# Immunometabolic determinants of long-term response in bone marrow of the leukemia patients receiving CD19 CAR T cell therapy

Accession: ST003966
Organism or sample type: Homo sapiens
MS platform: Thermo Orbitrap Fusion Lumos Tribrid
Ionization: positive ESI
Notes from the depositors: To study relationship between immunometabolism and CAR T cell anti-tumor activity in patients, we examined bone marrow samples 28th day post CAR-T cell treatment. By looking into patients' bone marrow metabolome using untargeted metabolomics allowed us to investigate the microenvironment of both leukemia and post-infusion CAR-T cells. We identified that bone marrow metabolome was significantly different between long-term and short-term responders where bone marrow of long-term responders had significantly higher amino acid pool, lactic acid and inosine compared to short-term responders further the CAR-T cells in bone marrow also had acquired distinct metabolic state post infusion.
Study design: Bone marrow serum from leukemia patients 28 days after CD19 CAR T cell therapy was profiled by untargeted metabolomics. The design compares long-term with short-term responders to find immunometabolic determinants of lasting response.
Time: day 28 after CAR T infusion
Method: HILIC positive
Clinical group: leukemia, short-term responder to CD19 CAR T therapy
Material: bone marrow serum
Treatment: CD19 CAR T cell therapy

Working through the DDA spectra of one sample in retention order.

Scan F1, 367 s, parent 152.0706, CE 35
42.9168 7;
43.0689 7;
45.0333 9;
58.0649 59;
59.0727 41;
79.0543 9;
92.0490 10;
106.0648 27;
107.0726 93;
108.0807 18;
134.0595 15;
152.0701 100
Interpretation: Peaks explained: 134.0595 C8H8NO+, 108.0807 C7H10N+, 106.0648 C7H8N+, 92.0490 C6H6N+, 79.0543 C6H7+, 45.0333 C2H5O+. Ion C8H10NO2+, likely [M+H]+ of C8H9NO2; structure open. Confidence 0.95.

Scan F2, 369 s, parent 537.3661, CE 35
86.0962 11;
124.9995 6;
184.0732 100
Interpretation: Fragment formulas: 184.0732 C5H15NO4P+, 124.9995 C2H6O4P+, 86.0962 C5H12N+. The ion is C26H54N2O7P+. Confidence 0.93.

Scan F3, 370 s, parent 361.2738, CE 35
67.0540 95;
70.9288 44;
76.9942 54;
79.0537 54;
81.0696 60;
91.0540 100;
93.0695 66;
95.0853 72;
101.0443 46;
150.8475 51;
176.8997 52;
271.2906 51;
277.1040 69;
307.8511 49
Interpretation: Fragment formulas: 95.0853 C7H11+, 93.0695 C7H9+, 91.0540 C7H7+, 81.0696 C6H9+, 79.0537 C6H7+, 67.0540 C5H7+. The ion is C23H37O3+. Confidence 0.95.
Chance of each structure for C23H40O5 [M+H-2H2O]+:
- 0.15 Pimilprost, CCCCC(C)CC(O)C=CC1C(O)CC2CC(CCOCC(=O)OC)CC21
- 0.85 none of these

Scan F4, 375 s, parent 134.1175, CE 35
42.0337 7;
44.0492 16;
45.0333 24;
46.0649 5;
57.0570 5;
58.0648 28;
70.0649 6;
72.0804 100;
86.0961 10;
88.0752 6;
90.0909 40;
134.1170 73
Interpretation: Main product ions: 90.0909 C4H12NO+, 86.0961 C5H12N+, 72.0804 C4H10N+, 58.0648 C3H8N+, 45.0333 C2H5O+, 44.0492 C2H6N+. The ion is C6H16NO2+. Confidence 1.00.
Chance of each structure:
- 0.25 bis(2-hydroxyethyl)-dimethylazanium, C[N+](C)(CCO)CCO as [M]+
- 0.11 diethyl-hydroxy-(2-hydroxyethyl)azanium, CC[N+](O)(CC)CCO as [M]+
- 0.04 Ethyl diethanolamine, CCN(CCO)CCO as [M]+
- 0.60 none of these

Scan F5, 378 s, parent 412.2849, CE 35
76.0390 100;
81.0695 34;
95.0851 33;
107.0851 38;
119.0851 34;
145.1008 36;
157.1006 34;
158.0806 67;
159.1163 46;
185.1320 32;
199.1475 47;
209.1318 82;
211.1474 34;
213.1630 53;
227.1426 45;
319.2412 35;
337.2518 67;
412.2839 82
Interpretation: Fragments: 209.1318 C16H17+, 76.0390 C2H6NO2+. Level 3: related to the [M+H-2H2O]+ ion of Glycoursodeoxycholic acid, CC(CCC(=O)NCC(=O)O)C1CCC2C3C(O)CC4CC(O)CCC4(C)C3CCC12C, with -H2 (-2.0157 Da). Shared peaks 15, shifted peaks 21. Ion formula C26H38NO3+. Treat the relationship as a lead only.

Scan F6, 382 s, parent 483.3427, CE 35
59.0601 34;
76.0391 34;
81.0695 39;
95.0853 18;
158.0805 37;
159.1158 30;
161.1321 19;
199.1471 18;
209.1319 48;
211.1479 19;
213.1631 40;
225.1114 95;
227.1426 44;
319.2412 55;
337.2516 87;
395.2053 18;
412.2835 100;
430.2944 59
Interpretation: Assigned ions: 412.2835 C26H38NO3+, 225.1114 C12H17O4+. glycocholic acid, CC(CCC(=O)NCC(=O)O)C1CCC2C3C(O)CC4CC(O)CCC4(C)C3CC(O)C12C or a close isomer (C26H43NO6, [M+NH4]+). Class: Steroids and steroid derivatives. Confidence 0.95.
Chance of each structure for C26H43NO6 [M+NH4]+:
- 0.30 glycocholic acid, CC(CCC(=O)NCC(=O)O)C1CCC2C3C(O)CC4CC(O)CCC4(C)C3CC(O)C12C
- 0.14 CC(CCC(=O)NCC(=O)O)C1CCC2C3CC(O)C4CC(O)CCC4(C)C3CC(O)C12C
- 0.13 glycohyocholic acid, CC(CCC(=O)NCC(=O)O)C1CCC2C3C(O)C(O)C4CC(O)CCC4(C)C3CCC12C
- 0.05 CC(CCC(=O)NCC(=O)O)C1CCC2C3CC(O)C4C(O)CCCC4(C)C3CC(O)C12C
- 0.38 none of these

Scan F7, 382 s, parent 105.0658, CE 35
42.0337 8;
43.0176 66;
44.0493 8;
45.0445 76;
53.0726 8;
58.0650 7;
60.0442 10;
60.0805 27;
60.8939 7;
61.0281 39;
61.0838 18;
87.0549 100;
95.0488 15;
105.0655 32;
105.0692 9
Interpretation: Fragments: 87.0549 C3H7N2O+, 61.0281 C2H5O2+, 60.0442 C2H6NO+, 44.0493 C2H6N+, 43.0176 C2H3O+, 42.0337 C2H4N+. Ion C3H9N2O2+, likely [M+H]+ of C3H8N2O2; structure open. Confidence 0.92.
Chance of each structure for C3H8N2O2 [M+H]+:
- 0.07 3-hydrazinylpropanoic acid, NNCCC(=O)O
- 0.07 CN=NC(C)(O)O (in silico)
- 0.86 none of these

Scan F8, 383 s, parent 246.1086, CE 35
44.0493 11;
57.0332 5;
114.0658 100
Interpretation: Fragments: 114.0658 C4H8N3O+, 44.0493 C2H6N+. Ion C9H16N3O5+, likely [M+H]+ of C9H15N3O5; structure open. Confidence 0.87.

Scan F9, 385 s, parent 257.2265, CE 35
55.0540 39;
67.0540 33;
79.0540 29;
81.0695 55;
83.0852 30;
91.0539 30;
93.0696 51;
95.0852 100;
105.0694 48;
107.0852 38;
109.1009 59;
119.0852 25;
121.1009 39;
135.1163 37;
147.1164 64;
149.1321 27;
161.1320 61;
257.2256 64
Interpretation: Main product ions: 161.1320 C12H17+, 147.1164 C11H15+, 109.1009 C8H13+, 95.0852 C7H11+. The ion is C19H29+. Confidence 1.00.
Chance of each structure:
- 0.16 Androstane-3,17-diol, CC12CCC3C(CCC4CC(O)CCC43C)C1CCC2O as [M+H-2H2O]+
- 0.09 CC12CCCC1C1CC=C3CC(O)CCC3(C)C1CC2 as [M+H-H2O]+
- 0.09 CC12CCCC=C1CCC1C2CCC2(C)C(O)CCC12 as [M+H-H2O]+
- 0.66 none of these

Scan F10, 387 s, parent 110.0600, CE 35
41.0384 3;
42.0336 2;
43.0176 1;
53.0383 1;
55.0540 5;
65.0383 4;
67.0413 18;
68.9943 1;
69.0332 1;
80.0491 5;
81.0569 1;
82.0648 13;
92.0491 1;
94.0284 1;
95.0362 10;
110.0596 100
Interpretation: Peaks explained: 82.0648 C5H8N+, 55.0540 C4H7+. The ion is C6H8NO+. Possibly formed in the source. Confidence 1.00.

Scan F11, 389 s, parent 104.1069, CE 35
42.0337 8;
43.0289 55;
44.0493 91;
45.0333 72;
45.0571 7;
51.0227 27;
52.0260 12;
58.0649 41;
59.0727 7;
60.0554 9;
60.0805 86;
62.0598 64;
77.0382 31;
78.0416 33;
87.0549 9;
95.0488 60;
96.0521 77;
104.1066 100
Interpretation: Fragment formulas: 62.0598 C2H8NO+, 60.0805 C3H10N+, 58.0649 C3H8N+, 45.0333 C2H5O+, 44.0493 C2H6N+, 42.0337 C2H4N+. The ion is C5H14NO+. Confidence 0.95.

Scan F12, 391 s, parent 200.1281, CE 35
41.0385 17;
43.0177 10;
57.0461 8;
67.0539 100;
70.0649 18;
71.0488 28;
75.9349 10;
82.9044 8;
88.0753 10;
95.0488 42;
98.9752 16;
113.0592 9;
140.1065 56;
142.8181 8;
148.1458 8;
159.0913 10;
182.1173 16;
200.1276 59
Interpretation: Peaks explained: 140.1065 C8H14NO+, 95.0488 C6H7O+, 71.0488 C4H7O+, 70.0649 C4H8N+, 67.0539 C5H7+, 41.0385 C3H5+. The ion is C10H18NO3+. Confidence 1.00.

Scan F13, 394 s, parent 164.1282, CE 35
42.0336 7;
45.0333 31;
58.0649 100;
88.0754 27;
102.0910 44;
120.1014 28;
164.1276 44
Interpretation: Fragment formulas: 102.0910 C5H12NO+, 58.0649 C3H8N+. The ion is C7H18NO3+. Confidence 1.00.

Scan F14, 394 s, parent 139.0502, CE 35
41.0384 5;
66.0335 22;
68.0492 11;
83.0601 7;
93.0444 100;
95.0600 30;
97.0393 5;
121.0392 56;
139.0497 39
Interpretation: Fragment formulas: 121.0392 C6H5N2O+, 95.0600 C5H7N2+, 93.0444 C5H5N2+. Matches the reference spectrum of Urocanic acid. Formula C6H6N2O2, ion [M+H]+, structure O=C(O)C=Cc1c[nH]cn1. Regioisomers cannot be ruled out by MS2.

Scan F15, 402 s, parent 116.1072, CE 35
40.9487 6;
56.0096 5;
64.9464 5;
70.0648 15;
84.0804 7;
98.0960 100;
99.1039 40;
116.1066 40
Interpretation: Fragments: 98.0960 C6H12N+, 70.0648 C4H8N+. The ion is C6H14NO+. Confidence 1.00.

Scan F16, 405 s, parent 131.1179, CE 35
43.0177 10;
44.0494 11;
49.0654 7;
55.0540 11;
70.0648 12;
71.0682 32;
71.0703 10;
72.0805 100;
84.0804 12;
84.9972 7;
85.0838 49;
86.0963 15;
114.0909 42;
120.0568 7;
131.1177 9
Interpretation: The ion is C6H15N2O+. This ion alone may not settle the call. Confidence 0.93.

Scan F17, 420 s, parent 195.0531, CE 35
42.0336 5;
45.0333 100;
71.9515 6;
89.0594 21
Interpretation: The ion is C7H12KN2O2+. This ion alone may not settle the call. Confidence 0.93.

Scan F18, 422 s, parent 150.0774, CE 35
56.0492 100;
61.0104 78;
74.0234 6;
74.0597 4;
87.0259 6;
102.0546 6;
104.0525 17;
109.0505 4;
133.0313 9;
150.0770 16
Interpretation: The ion is C6H8N5+. Possibly formed in the source. Confidence 0.96.

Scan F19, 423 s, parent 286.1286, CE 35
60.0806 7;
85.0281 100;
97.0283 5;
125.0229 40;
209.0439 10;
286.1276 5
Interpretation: Peaks explained: 209.0439 C10H9O5+, 125.0229 C6H5O3+, 85.0281 C4H5O2+. The ion is C13H20NO6+. Confidence 0.99.

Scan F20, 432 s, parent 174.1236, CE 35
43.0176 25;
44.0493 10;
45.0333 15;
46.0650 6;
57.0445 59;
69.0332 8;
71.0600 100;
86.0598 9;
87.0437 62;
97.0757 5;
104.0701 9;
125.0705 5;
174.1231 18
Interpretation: Ion C7H16N3O2+, likely [M+H]+ of C7H15N3O2; structure open. Confidence 0.95.
Chance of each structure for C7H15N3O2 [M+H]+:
- 0.21 CN=C(NC)NCCCC(=O)O (in silico)
- 0.79 none of these

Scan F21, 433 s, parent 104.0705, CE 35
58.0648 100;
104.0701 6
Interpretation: The ion is C4H10NO2+. Possibly formed in the source. Confidence 1.00.

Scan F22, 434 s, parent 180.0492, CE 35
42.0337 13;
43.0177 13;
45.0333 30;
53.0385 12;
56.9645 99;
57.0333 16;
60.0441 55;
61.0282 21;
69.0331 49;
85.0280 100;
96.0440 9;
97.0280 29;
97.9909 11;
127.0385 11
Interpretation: Ion C4H7N5NaO2+, likely [M+Na]+ of C4H7N5O2; structure open. This ion alone may not settle the call. Confidence 0.92.

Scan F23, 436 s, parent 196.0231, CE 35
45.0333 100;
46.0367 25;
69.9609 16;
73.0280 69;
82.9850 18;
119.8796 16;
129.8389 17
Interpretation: Ion C4H7KN5O2+, likely [M+K]+ of C4H7N5O2; structure open. This ion alone may not settle the call. Confidence 0.92.

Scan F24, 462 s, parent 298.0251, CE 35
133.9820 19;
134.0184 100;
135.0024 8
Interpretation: No confident match or formula.

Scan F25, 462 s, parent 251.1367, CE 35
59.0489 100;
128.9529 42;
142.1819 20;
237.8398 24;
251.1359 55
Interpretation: The ion is C11H20N2NaO3+. Class: Carboxylic acids and derivatives. This ion alone may not settle the call. Confidence 0.97.

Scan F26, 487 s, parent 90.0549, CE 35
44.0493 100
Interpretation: The ion is C3H8NO2+. Possibly formed in the source. Confidence 1.00.

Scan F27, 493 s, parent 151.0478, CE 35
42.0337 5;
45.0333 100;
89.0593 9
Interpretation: The ion is C5H8N2NaO2+. This ion alone may not settle the call. Confidence 0.91.

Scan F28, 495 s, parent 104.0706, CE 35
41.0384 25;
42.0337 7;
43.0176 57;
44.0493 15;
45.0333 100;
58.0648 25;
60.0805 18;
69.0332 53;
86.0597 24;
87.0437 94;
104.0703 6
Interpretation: Losses: H3N (ammonia) to 87.0437. [M+H]+, C4H9NO2, C(CN)CC(=O)O, gamma-Aminobutyric acid [level 2] Regioisomers cannot be ruled out by MS2.

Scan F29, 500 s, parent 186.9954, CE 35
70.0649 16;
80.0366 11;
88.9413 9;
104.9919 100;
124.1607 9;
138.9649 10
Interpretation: No annotation.
